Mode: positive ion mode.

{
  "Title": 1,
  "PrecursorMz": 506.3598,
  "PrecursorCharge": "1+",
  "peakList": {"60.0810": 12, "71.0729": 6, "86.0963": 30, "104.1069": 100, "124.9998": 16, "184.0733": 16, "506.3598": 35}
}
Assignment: C26H53NO6P+; most likely C26H52NO6P as [M+H]+. No structure assigned. Likely class: Glycerophospholipids. Estimated probability 0.93. RT = 7.5 min.
Peak assignments: 60.0810 C3H10N+; 86.0963 C5H12N+; 104.1069 C5H14NO+; 124.9998 C2H6O4P+; 184.0733 C5H15NO4P+; 506.3598 C26H53NO6P+ (precursor)

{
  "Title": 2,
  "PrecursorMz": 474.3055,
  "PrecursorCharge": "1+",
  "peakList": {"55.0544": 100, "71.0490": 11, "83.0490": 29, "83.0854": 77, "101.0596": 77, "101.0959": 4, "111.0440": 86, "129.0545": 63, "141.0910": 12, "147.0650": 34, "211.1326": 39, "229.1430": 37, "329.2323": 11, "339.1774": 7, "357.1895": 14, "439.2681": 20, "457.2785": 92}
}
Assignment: C24H44NO8+; most likely C24H40O8 as [M+NH4]+. No structure assigned. Estimated probability 0.98. RT = 7.5 min.
Peak assignments: 55.0544 C4H7+; 71.0490 C4H7O+; 83.0490 C5H7O+; 83.0854 C6H11+; 101.0596 C5H9O2+; 101.0959 C6H13O+; 111.0440 C6H7O2+; 129.0545 C6H9O3+; 141.0910 C8H13O2+; 147.0650 C6H11O4+; 211.1326 C12H19O3+; 229.1430 C12H21O4+; 329.2323 C18H33O5+; 357.1895 C18H29O7+; 439.2681 C24H39O7+; 457.2785 C24H41O8+
Candidates for C24H40O8 [M+NH4]+, with the chance of each: O=C1CCCCC(=O)OCCCCCCOC(=O)CCCCC(=O)OCCCCCCO1 (in silico), p=20%; other, p=80%

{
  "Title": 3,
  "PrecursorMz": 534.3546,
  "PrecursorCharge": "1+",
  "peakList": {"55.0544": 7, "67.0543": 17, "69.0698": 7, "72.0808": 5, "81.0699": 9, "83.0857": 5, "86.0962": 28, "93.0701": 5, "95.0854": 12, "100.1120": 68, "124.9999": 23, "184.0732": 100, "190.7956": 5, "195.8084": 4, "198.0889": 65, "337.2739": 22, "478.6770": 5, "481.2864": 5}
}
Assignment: [M+H]+ of LPC 19:2, C27H52NO7P (rule-based lipid annotation). The chain is known only by its carbons and double bonds. RT = 7.5 min.
Peak assignments: 55.0544 C4H7+; 67.0543 C5H7+; 69.0698 C5H9+; 72.0808 C4H10N+; 81.0699 C6H9+; 83.0857 C6H11+; 86.0962 C5H12N+; 93.0701 C7H9+; 95.0854 C7H11+; 100.1120 C6H14N+; 124.9999 C2H6O4P+; 184.0732 C5H15NO4P+; 198.0889 C6H17NO4P+; 337.2739 C21H37O3+

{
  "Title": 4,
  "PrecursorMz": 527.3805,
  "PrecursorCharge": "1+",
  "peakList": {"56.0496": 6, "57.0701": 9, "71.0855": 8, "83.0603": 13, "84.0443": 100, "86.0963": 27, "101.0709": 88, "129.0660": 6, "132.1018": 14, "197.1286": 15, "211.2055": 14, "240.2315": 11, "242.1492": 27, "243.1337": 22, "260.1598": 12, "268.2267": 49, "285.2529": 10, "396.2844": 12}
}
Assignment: C27H51N4O6+; most likely C27H50N4O6 as [M+H]+. No structure assigned. Estimated probability 0.98. RT = 7.5 min.
Peak assignments: 56.0496 C3H6N+; 57.0701 C4H9+; 71.0855 C5H11+; 83.0603 C4H7N2+; 84.0443 C4H6NO+; 86.0963 C5H12N+; 101.0709 C4H9N2O+; 129.0660 C5H9N2O2+; 132.1018 C6H14NO2+; 197.1286 C10H17N2O2+; 211.2055 C14H27O+; 240.2315 C15H30NO+; 242.1492 C11H20N3O3+; 243.1337 C11H19N2O4+; 260.1598 C11H22N3O4+; 268.2267 C16H30NO2+; 285.2529 C16H33N2O2+; 396.2844 C21H38N3O4+

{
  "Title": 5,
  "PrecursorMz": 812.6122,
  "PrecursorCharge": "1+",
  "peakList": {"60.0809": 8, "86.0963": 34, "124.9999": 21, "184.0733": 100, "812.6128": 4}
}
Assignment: PC 38:3, C46H86NO8P, [M+H]+; phosphatidylcholine by its class-specific fragments. RT = 7.5 min.
Peak assignments: 60.0809 C3H10N+; 86.0963 C5H12N+; 124.9999 C2H6O4P+; 184.0733 C5H15NO4P+; 812.6128 C46H87NO8P+ (precursor)

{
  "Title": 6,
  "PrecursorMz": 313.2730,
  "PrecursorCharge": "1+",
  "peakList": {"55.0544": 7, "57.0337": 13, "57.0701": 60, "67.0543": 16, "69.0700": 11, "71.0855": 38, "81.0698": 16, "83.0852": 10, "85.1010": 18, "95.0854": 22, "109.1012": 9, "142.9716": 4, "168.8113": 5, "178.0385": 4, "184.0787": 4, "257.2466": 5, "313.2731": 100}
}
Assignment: Composition C19H37O3+; not identified further. Possibly formed in the source. Estimated probability 1.00. RT = 7.4 min.
Peak assignments: 55.0544 C4H7+; 57.0337 C3H5O+; 57.0701 C4H9+; 67.0543 C5H7+; 69.0700 C5H9+; 71.0855 C5H11+; 81.0698 C6H9+; 83.0852 C6H11+; 85.1010 C6H13+; 95.0854 C7H11+; 109.1012 C8H13+; 257.2466 C16H33O2+; 313.2731 C19H37O3+ (precursor)

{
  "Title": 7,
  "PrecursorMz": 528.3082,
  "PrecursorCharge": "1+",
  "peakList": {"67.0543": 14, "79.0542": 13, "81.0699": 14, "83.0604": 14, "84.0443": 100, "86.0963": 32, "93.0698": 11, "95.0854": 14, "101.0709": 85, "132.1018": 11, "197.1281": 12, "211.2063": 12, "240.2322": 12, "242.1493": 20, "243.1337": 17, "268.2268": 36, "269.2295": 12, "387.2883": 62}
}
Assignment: Lipid: LPE 22:5 (C27H46NO7P, [M+H]+). The chain is known only by its carbons and double bonds. RT = 7.5 min.
Peak assignments: 67.0543 C5H7+; 79.0542 C6H7+; 81.0699 C6H9+; 84.0443 C4H6NO+; 93.0698 C7H9+; 95.0854 C7H11+; 132.1018 C6H14NO2+; 211.2063 C14H27O+; 240.2322 C15H30NO+; 268.2268 C16H30NO2+; 387.2883 C25H39O3+

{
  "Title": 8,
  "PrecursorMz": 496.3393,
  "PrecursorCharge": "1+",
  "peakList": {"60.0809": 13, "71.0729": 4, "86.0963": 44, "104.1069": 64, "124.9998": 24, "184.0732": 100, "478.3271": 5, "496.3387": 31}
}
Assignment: lysophosphatidylcholine; LPC 16:0; C24H50NO7P; [M+H]+. RT = 7.5 min.
Peak assignments: 60.0809 C3H10N+; 86.0963 C5H12N+; 104.1069 C5H14NO+; 124.9998 C2H6O4P+; 184.0732 C5H15NO4P+; 478.3271 C24H49NO6P+; 496.3387 C24H51NO7P+ (precursor)

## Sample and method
Species: Mus musculus
Acquired on: Q Exactive
Preparation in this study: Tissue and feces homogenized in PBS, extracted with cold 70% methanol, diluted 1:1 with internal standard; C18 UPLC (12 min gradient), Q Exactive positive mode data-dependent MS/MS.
Extract: 70% methanol
Material: liver
Study: BAAT knockout mouse metabolome
